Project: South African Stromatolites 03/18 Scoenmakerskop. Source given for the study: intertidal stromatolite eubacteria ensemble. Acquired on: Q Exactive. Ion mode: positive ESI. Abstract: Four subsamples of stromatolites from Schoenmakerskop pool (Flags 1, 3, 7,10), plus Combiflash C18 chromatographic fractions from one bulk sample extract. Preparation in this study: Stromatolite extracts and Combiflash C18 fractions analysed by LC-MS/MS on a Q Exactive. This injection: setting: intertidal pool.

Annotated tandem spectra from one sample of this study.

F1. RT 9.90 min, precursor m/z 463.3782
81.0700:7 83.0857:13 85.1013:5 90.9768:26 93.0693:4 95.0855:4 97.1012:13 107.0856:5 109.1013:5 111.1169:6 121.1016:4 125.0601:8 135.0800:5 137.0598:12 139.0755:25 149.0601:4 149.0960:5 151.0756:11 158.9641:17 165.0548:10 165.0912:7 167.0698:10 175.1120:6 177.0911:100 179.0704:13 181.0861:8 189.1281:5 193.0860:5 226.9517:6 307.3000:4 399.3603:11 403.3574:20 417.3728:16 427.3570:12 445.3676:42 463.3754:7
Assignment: Composition C29H51O4+; not identified further.
Assigned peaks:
463.3754: precursor
445.3676: C29H49O3+ loss of H2O
427.3570: C29H47O2+ loss of 2 H2O
417.3728: C28H49O2+ loss of CH2O2
403.3574: C27H47O2+ loss of C2H4O2
307.3000: C21H39O+
193.0860: C11H13O3+
189.1281: C13H17O+
181.0861: C10H13O3+
179.0704: C10H11O3+
177.0911: C11H13O2+
175.1120: C12H15O+
167.0698: C9H11O3+
165.0912: C10H13O2+
165.0548: C9H9O3+
151.0756: C9H11O2+
149.0960: C10H13O+
149.0601: C9H9O2+
139.0755: C8H11O2+
137.0598: C8H9O2+
135.0800: C9H11O+
125.0601: C7H9O2+
121.1016: C9H13+
111.1169: C8H15+
109.1013: C8H13+
107.0856: C8H11+
97.1012: C7H13+
95.0855: C7H11+
85.1013: C6H13+
83.0857: C6H11+
81.0700: C6H9+

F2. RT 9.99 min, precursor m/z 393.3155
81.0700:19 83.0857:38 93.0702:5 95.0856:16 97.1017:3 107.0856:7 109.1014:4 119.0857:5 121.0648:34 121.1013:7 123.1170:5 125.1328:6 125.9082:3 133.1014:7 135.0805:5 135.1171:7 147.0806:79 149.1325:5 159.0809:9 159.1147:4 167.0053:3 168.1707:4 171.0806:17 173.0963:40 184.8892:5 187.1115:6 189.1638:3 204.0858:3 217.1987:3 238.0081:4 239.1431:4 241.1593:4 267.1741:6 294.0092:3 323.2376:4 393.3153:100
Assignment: Ion formula probably C28H41O+.
Assigned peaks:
393.3153: precursor
323.2376: C23H31O+ loss of C5H10
267.1741: C19H23O+
241.1593: C17H21O+
239.1431: C17H19O+
189.1638: C14H21+
187.1115: C13H15O+
173.0963: C12H13O+
171.0806: C12H11O+
159.0809: C11H11O+
149.1325: C11H17+
147.0806: C10H11O+
135.1171: C10H15+
135.0805: C9H11O+
133.1014: C10H13+
125.1328: C9H17+
123.1170: C9H15+
121.1013: C9H13+
121.0648: C8H9O+
119.0857: C9H11+
109.1014: C8H13+
107.0856: C8H11+
97.1017: C7H13+
95.0856: C7H11+
93.0702: C7H9+
83.0857: C6H11+
81.0700: C6H9+

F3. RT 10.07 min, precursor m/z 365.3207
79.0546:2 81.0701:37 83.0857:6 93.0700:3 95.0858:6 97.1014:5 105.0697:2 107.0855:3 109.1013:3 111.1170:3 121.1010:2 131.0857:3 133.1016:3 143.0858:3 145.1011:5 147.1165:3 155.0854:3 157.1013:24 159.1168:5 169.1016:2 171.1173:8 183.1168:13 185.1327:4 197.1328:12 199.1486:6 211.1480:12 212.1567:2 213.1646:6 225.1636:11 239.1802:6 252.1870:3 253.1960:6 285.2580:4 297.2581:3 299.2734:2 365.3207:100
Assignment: Composition C27H41+; not identified further. Likely class: Steroids and steroid derivatives.
Assigned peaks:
365.3207: precursor
299.2734: C22H35+ loss of C5H6
297.2581: C22H33+ loss of C5H8
285.2580: C21H33+ loss of C6H8
253.1960: C19H25+
239.1802: C18H23+
225.1636: C17H21+
213.1646: C16H21+
211.1480: C16H19+
199.1486: C15H19+
197.1328: C15H17+
185.1327: C14H17+
183.1168: C14H15+
171.1173: C13H15+
169.1016: C13H13+
159.1168: C12H15+
157.1013: C12H13+
155.0854: C12H11+
147.1165: C11H15+
145.1011: C11H13+
143.0858: C11H11+
133.1016: C10H13+
131.0857: C10H11+
121.1010: C9H13+
111.1170: C8H15+
109.1013: C8H13+
107.0855: C8H11+
105.0697: C8H9+
97.1014: C7H13+
95.0858: C7H11+
93.0700: C7H9+
83.0857: C6H11+
81.0701: C6H9+
79.0546: C6H7+

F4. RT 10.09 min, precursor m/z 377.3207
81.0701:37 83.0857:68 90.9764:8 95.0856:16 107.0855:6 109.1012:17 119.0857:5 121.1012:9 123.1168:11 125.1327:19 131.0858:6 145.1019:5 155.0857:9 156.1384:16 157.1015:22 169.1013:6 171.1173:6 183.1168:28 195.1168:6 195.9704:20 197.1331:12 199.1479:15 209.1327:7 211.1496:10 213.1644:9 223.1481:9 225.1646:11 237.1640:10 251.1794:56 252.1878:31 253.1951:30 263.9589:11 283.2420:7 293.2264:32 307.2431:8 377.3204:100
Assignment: Composition C28H41+; not identified further. Likely class: Steroids and steroid derivatives.
Assigned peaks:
377.3204: precursor
307.2431: C23H31+ loss of C5H10
293.2264: C22H29+ loss of C6H12
283.2420: C21H31+ loss of C7H10
253.1951: C19H25+
252.1878: C19H24+•
251.1794: C19H23+
237.1640: C18H21+
225.1646: C17H21+
223.1481: C17H19+
213.1644: C16H21+
209.1327: C16H17+
199.1479: C15H19+
197.1331: C15H17+
195.1168: C15H15+
183.1168: C14H15+
171.1173: C13H15+
169.1013: C13H13+
157.1015: C12H13+
155.0857: C12H11+
145.1019: C11H13+
131.0858: C10H11+
125.1327: C9H17+
123.1168: C9H15+
121.1012: C9H13+
119.0857: C9H11+
109.1012: C8H13+
107.0855: C8H11+
95.0856: C7H11+
83.0857: C6H11+
81.0701: C6H9+
Structure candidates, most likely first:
CC(C)C(C)C=CC(C)C1CCC2C3=CC=C4C=CCCC4(C)C3=CCC21C as [M+H]+ 0.10
1alpha-hydroxyvitamin D2, C=C1C(=CC=C2CCCC3(C)C2CCC3C(C)C=CC(C)C(C)C)CC(O)CC1O as [M+H-2H2O]+ 0.03
something else 0.87

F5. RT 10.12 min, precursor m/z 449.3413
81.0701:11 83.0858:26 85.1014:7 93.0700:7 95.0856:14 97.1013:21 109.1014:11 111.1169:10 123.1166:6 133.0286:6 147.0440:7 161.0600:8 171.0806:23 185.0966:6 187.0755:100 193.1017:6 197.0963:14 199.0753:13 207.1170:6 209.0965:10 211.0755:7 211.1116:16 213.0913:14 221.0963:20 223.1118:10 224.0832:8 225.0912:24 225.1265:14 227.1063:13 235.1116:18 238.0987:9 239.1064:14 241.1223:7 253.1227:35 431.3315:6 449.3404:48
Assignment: C31H45O2+; most likely C31H44O2 as [M+H]+. No structure assigned. Likely class: Prenol lipids.
Assigned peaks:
449.3404: precursor
431.3315: C31H43O+ loss of H2O
253.1227: C17H17O2+
241.1223: C16H17O2+
239.1064: C16H15O2+
235.1116: C17H15O+
227.1063: C15H15O2+
225.0912: C15H13O2+
223.1118: C16H15O+
221.0963: C16H13O+
213.0913: C14H13O2+
211.1116: C15H15O+
211.0755: C14H11O2+
209.0965: C15H13O+
207.1170: C16H15+
199.0753: C13H11O2+
197.0963: C14H13O+
193.1017: C15H13+
187.0755: C12H11O2+
185.0966: C13H13O+
171.0806: C12H11O+
161.0600: C10H9O2+
147.0440: C9H7O2+
133.0286: C8H5O2+
123.1166: C9H15+
111.1169: C8H15+
109.1014: C8H13+
97.1013: C7H13+
95.0856: C7H11+
93.0700: C7H9+
85.1014: C6H13+
83.0858: C6H11+
81.0701: C6H9+
Structure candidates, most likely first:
CC(=CCC1=C(C)C(=O)c2ccccc2C1=O)CCC=C(C)CCCC(C)CCCC(C)C as [M+H]+ 0.30
CC1=C(C=CC(C)(O)CCCC(C)CCCC(C)CCCC(C)C)C(=O)c2ccccc2C1=O as [M+H-H2O]+ 0.04
something else 0.66

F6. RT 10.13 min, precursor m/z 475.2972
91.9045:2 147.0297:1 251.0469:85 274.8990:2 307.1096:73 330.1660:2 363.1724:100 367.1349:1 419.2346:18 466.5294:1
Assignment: C28H44O4P+; most likely C28H43O4P as [M+H]+. No structure assigned. Likely class: Organic phosphoric acids and derivatives.
Assigned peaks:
419.2346: C24H36O4P+ loss of C4H8
363.1724: C20H28O4P+
307.1096: C16H20O4P+
251.0469: C12H12O4P+
Structure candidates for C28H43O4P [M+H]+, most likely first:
bis(2,4-ditert-butylphenyl) hydrogen phosphate, CC(C)(C)c1ccc(OP(=O)(O)Oc2ccc(C(C)(C)C)cc2C(C)(C)C)c(C(C)(C)C)c1 0.39
something else 0.61

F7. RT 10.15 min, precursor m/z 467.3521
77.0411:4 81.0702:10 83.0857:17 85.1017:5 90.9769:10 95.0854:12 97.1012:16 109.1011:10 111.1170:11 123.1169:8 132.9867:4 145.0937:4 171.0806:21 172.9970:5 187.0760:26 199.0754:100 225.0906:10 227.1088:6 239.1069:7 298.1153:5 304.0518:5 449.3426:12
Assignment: Composition C31H47O3+; not identified further. Likely class: Prenol lipids.
Assigned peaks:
449.3426: C31H45O2+ loss of H2O
239.1069: C16H15O2+
225.0906: C15H13O2+
199.0754: C13H11O2+
187.0760: C12H11O2+
171.0806: C12H11O+
123.1169: C9H15+
111.1170: C8H15+
109.1011: C8H13+
97.1012: C7H13+
95.0854: C7H11+
85.1017: C6H13+
83.0857: C6H11+
81.0702: C6H9+

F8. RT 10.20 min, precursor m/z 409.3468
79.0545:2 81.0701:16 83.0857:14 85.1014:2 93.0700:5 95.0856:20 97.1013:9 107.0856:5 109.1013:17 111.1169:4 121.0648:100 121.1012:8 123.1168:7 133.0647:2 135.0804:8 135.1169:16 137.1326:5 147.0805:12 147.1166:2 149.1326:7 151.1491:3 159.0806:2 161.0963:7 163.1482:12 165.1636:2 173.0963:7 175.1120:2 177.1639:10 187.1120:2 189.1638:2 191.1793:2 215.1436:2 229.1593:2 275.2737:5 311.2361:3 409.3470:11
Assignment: Composition C29H45O+; not identified further. Likely class: Steroids and steroid derivatives.
Assigned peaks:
409.3470: precursor
275.2737: C20H35+
177.1639: C13H21+
173.0963: C12H13O+
163.1482: C12H19+
161.0963: C11H13O+
149.1326: C11H17+
147.0805: C10H11O+
137.1326: C10H17+
135.1169: C10H15+
135.0804: C9H11O+
123.1168: C9H15+
121.1012: C9H13+
121.0648: C8H9O+
109.1013: C8H13+
107.0856: C8H11+
97.1013: C7H13+
95.0856: C7H11+
93.0700: C7H9+
83.0857: C6H11+
81.0701: C6H9+

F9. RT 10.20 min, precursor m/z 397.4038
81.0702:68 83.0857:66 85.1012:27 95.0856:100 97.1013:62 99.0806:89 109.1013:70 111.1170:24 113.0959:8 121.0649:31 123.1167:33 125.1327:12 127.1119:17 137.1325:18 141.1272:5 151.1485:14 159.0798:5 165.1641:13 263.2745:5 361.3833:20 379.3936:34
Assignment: Composition C26H53O2+; not identified further. Likely class: Fatty Acyls.
Assigned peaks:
379.3936: C26H51O+ loss of H2O
361.3833: C26H49+ loss of 2 H2O
165.1641: C12H21+
151.1485: C11H19+
141.1272: C9H17O+
137.1325: C10H17+
127.1119: C8H15O+
125.1327: C9H17+
123.1167: C9H15+
113.0959: C7H13O+
111.1170: C8H15+
109.1013: C8H13+
99.0806: C6H11O+
97.1013: C7H13+
95.0856: C7H11+
85.1012: C6H13+
83.0857: C6H11+
81.0702: C6H9+

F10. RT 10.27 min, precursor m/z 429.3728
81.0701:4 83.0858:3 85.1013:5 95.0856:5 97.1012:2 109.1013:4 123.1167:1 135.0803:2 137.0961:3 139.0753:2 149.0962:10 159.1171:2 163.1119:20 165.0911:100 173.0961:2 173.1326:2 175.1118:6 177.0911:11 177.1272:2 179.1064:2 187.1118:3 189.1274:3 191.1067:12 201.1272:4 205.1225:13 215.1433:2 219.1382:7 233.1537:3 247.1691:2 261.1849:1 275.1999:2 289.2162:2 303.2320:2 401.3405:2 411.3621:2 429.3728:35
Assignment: Composition C29H49O2+; not identified further. Likely class: Prenol lipids.
Assigned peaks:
429.3728: precursor
219.1382: C14H19O2+
205.1225: C13H17O2+
191.1067: C12H15O2+
177.0911: C11H13O2+
175.1118: C12H15O+
165.0911: C10H13O2+
163.1119: C11H15O+
149.0962: C10H13O+
95.0856: C7H11+
85.1013: C6H13+
81.0701: C6H9+

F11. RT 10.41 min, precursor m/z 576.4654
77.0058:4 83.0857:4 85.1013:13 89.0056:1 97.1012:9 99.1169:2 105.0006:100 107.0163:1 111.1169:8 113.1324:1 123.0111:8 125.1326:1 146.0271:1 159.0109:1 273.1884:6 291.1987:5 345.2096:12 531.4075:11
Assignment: C32H66NO5S+; most likely C32H62O5S as [M+NH4]+. No structure assigned. Likely class: Carboxylic acids and derivatives.
Assigned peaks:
531.4075: C30H59O5S+ loss of C2H7N
291.1987: C15H31O3S+
273.1884: C15H29O2S+
123.0111: C3H7O3S+
111.1169: C8H15+
105.0006: C3H5O2S+
97.1012: C7H13+
85.1013: C6H13+
83.0857: C6H11+

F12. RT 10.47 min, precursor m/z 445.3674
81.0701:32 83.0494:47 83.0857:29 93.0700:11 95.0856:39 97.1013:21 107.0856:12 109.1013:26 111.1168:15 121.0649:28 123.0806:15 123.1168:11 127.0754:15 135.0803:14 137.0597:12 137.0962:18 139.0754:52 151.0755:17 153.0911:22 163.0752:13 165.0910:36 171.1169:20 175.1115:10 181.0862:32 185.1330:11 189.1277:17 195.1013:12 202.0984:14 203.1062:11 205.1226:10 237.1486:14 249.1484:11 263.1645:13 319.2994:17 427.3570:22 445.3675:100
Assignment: Composition C29H49O3+; not identified further. Likely class: Prenol lipids.
Assigned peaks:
445.3675: precursor
427.3570: C29H47O2+ loss of H2O
319.2994: C22H39O+
263.1645: C16H23O3+
249.1484: C15H21O3+
237.1486: C14H21O3+
205.1226: C13H17O2+
203.1062: C13H15O2+
202.0984: C13H14O2+•
195.1013: C11H15O3+
189.1277: C13H17O+
185.1330: C14H17+
181.0862: C10H13O3+
175.1115: C12H15O+
171.1169: C13H15+
165.0910: C10H13O2+
163.0752: C10H11O2+
153.0911: C9H13O2+
151.0755: C9H11O2+
139.0754: C8H11O2+
137.0962: C9H13O+
137.0597: C8H9O2+
135.0803: C9H11O+
127.0754: C7H11O2+
123.1168: C9H15+
123.0806: C8H11O+
121.0649: C8H9O+
111.1168: C8H15+
109.1013: C8H13+
107.0856: C8H11+
97.1013: C7H13+
95.0856: C7H11+
93.0700: C7H9+
83.0857: C6H11+
83.0494: C5H7O+
81.0701: C6H9+

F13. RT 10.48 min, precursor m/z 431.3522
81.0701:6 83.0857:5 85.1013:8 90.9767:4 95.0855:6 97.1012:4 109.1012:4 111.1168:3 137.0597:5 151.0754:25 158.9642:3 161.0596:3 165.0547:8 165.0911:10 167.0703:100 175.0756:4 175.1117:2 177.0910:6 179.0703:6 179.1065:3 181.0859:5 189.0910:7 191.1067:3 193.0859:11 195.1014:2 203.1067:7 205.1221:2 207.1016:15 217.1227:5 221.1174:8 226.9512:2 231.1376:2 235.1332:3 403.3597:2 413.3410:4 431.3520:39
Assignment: Composition C28H47O3+; not identified further. Likely class: Prenol lipids.
Assigned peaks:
431.3520: precursor
413.3410: C28H45O2+ loss of H2O
221.1174: C13H17O3+
217.1227: C14H17O2+
207.1016: C12H15O3+
203.1067: C13H15O2+
193.0859: C11H13O3+
189.0910: C12H13O2+
181.0859: C10H13O3+
179.0703: C10H11O3+
177.0910: C11H13O2+
167.0703: C9H11O3+
165.0911: C10H13O2+
165.0547: C9H9O3+
151.0754: C9H11O2+
137.0597: C8H9O2+
109.1012: C8H13+
95.0855: C7H11+
85.1013: C6H13+
83.0857: C6H11+
81.0701: C6H9+

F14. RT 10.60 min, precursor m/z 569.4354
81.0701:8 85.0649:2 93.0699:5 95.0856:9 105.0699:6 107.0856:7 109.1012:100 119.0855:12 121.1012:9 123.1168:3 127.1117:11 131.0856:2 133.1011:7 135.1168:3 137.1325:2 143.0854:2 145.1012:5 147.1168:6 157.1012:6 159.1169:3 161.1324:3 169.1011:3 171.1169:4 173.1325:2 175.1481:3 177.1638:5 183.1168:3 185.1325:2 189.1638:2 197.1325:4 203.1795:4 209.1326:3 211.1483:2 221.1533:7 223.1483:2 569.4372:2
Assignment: Composition C40H57O2+; not identified further. Likely class: Prenol lipids.
Assigned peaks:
569.4372: precursor
221.1533: C14H21O2+
177.1638: C13H21+
157.1012: C12H13+
147.1168: C11H15+
145.1012: C11H13+
133.1011: C10H13+
127.1117: C8H15O+
121.1012: C9H13+
119.0855: C9H11+
109.1012: C8H13+
107.0856: C8H11+
105.0699: C8H9+
95.0856: C7H11+
93.0699: C7H9+
81.0701: C6H9+

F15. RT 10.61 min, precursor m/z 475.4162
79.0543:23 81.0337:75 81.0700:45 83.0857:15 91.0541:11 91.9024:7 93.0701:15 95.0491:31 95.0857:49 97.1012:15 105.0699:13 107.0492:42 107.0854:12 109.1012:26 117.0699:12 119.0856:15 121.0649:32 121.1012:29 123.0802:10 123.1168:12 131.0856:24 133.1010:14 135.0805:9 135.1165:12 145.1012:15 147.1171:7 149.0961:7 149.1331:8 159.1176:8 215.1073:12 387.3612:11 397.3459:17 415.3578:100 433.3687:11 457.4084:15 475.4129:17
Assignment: C31H55O3+ fits the precursor and fragments; [M+H]+ of C31H54O3. Structure not assigned.
Assigned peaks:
475.4129: precursor
433.3687: C28H49O3+ loss of C3H6
415.3578: C28H47O2+ loss of C3H8O
397.3459: C28H45O+ loss of C3H10O2
387.3612: C27H47O+ loss of C4H8O2
159.1176: C12H15+
149.1331: C11H17+
149.0961: C10H13O+
147.1171: C11H15+
145.1012: C11H13+
135.1165: C10H15+
135.0805: C9H11O+
133.1010: C10H13+
131.0856: C10H11+
123.1168: C9H15+
123.0802: C8H11O+
121.1012: C9H13+
121.0649: C8H9O+
119.0856: C9H11+
117.0699: C9H9+
109.1012: C8H13+
107.0854: C8H11+
107.0492: C7H7O+
105.0699: C8H9+
97.1012: C7H13+
95.0857: C7H11+
95.0491: C6H7O+
93.0701: C7H9+
91.0541: C7H7+
83.0857: C6H11+
81.0700: C6H9+
81.0337: C5H5O+
79.0543: C6H7+

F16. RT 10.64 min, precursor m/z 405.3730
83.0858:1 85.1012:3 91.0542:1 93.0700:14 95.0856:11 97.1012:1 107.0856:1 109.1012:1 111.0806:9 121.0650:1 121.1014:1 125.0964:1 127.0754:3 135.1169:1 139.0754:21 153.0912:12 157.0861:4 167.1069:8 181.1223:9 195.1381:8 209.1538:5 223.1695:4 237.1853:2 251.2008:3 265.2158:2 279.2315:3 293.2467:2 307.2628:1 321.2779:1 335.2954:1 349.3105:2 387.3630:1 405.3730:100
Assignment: The ion is best explained as C27H49O2+.
Assigned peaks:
405.3730: precursor
387.3630: C27H47O+ loss of H2O
349.3105: C23H41O2+ loss of C4H8
335.2954: C22H39O2+ loss of C5H10
307.2628: C20H35O2+ loss of C7H14
279.2315: C18H31O2+
265.2158: C17H29O2+
251.2008: C16H27O2+
237.1853: C15H25O2+
223.1695: C14H23O2+
209.1538: C13H21O2+
195.1381: C12H19O2+
181.1223: C11H17O2+
167.1069: C10H15O2+
153.0912: C9H13O2+
139.0754: C8H11O2+
127.0754: C7H11O2+
121.0650: C8H9O+
111.0806: C7H11O+
107.0856: C8H11+
95.0856: C7H11+
93.0700: C7H9+
91.0542: C7H7+
85.1012: C6H13+
83.0858: C6H11+

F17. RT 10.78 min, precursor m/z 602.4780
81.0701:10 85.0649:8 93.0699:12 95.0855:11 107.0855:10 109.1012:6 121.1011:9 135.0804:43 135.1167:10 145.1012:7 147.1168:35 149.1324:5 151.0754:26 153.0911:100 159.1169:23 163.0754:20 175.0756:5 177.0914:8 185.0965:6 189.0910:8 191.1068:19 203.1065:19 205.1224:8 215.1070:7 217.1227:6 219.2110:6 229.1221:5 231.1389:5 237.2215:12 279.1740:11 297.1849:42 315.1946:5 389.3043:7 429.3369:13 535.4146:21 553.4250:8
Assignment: C37H64NO5+; most likely C37H60O5 as [M+NH4]+. No structure assigned.
Assigned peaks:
553.4250: C36H57O4+ loss of CH7NO
535.4146: C36H55O3+ loss of CH9NO2
429.3369: C28H45O3+
389.3043: C25H41O3+
297.1849: C20H25O2+
279.1740: C20H23O+
237.2215: C16H29O+
231.1389: C15H19O2+
229.1221: C15H17O2+
219.2110: C16H27+
217.1227: C14H17O2+
215.1070: C14H15O2+
205.1224: C13H17O2+
203.1065: C13H15O2+
191.1068: C12H15O2+
189.0910: C12H13O2+
185.0965: C13H13O+
177.0914: C11H13O2+
175.0756: C11H11O2+
163.0754: C10H11O2+
159.1169: C12H15+
153.0911: C9H13O2+
151.0754: C9H11O2+
149.1324: C11H17+
147.1168: C11H15+
145.1012: C11H13+
135.1167: C10H15+
135.0804: C9H11O+
121.1011: C9H13+
109.1012: C8H13+
107.0855: C8H11+
95.0855: C7H11+
93.0699: C7H9+
85.0649: C5H9O+
81.0701: C6H9+

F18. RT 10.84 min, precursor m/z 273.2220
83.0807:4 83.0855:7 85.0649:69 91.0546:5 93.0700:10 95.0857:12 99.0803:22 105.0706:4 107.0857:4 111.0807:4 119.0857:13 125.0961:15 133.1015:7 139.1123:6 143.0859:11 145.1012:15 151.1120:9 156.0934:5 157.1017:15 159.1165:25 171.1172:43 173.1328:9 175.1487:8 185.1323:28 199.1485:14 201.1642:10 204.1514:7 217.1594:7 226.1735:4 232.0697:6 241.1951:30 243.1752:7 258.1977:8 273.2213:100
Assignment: Composition C19H29O+; not identified further.
Assigned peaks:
273.2213: precursor
258.1977: C18H26O+•
243.1752: C17H23O+ loss of C2H6
241.1951: C18H25+ loss of CH4O
217.1594: C15H21O+ loss of C4H8
204.1514: C14H20O+•
201.1642: C15H21+ loss of C4H8O
199.1485: C15H19+ loss of C4H10O
185.1323: C14H17+ loss of C5H12O
175.1487: C13H19+ loss of C6H10O
173.1328: C13H17+
171.1172: C13H15+
159.1165: C12H15+
157.1017: C12H13+
151.1120: C10H15O+
145.1012: C11H13+
143.0859: C11H11+
139.1123: C9H15O+
133.1015: C10H13+
125.0961: C8H13O+
119.0857: C9H11+
111.0807: C7H11O+
107.0857: C8H11+
105.0706: C8H9+
99.0803: C6H11O+
95.0857: C7H11+
93.0700: C7H9+
91.0546: C7H7+
85.0649: C5H9O+
83.0855: C6H11+
